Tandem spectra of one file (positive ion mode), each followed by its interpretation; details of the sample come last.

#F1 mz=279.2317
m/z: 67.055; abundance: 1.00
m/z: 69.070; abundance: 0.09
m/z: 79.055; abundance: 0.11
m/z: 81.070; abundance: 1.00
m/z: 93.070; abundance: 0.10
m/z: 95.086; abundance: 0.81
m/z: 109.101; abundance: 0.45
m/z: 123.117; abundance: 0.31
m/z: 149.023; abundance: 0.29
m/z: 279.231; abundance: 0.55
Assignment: Ion formula C18H31O2+; adduct and structure open. (p = 1.00). Eluted at 469 s.
Annotated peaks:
- 279.231 C18H31O2+ (precursor)
- 123.117 C9H15+
- 109.101 C8H13+
- 95.086 C7H11+
- 93.070 C7H9+
- 81.070 C6H9+
- 79.055 C6H7+
- 69.070 C5H9+
- 67.055 C5H7+

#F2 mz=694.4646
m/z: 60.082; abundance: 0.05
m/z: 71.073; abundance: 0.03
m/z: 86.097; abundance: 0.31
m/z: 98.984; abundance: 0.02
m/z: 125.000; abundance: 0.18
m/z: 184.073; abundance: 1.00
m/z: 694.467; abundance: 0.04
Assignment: Lipid PC 27:1;O2 (C35H69NO10P, [M]+); chains and positions are not fixed. (p = 0.94). Eluted at 470 s.
Annotated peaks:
- 694.467 C35H69NO10P+ (precursor)
- 184.073 C5H15NO4P+
- 125.000 C2H6O4P+
- 86.097 C5H12N+
- 60.082 C3H10N+

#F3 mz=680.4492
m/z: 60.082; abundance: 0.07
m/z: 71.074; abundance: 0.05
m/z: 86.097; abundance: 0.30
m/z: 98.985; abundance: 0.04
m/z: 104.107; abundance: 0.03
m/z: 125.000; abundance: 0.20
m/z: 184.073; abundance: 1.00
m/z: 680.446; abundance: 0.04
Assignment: Ion formula C34H67NO10P+; adduct and structure open. Class: Glycerophospholipids. (p = 0.99). Eluted at 470 s.
Annotated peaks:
- 680.446 C34H67NO10P+ (precursor)
- 184.073 C5H15NO4P+
- 125.000 C2H6O4P+
- 86.097 C5H12N+
- 60.082 C3H10N+

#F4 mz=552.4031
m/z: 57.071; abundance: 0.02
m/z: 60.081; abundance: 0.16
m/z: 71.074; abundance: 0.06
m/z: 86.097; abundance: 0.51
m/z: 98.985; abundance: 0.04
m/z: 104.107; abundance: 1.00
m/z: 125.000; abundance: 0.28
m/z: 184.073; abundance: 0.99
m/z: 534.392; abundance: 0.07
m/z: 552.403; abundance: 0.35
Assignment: Level 3: LPC 20:0 | C28H58NO7P | [M+H]+. Eluted at 471 s.
Annotated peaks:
- 552.403 C28H59NO7P+ (precursor)
- 534.392 C28H57NO6P+ (H2O lost)
- 184.073 C5H15NO4P+
- 125.000 C2H6O4P+
- 104.107 C5H14NO+
- 86.097 C5H12N+
- 60.081 C3H10N+

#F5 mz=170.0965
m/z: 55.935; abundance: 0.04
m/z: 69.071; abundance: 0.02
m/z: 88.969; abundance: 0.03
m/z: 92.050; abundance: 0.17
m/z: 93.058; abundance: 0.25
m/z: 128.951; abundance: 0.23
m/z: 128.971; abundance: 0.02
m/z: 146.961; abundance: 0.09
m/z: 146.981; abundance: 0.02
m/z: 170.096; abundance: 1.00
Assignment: Ion formula C12H12N+; adduct and structure open. Class: Benzene and substituted derivatives. (p = 0.99). Eluted at 471 s.
Annotated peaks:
- 170.096 C12H12N+ (precursor)
- 93.058 C6H7N+•
- 92.050 C6H6N+ (C6H6 lost)

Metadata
Instrument: Q Exactive
Run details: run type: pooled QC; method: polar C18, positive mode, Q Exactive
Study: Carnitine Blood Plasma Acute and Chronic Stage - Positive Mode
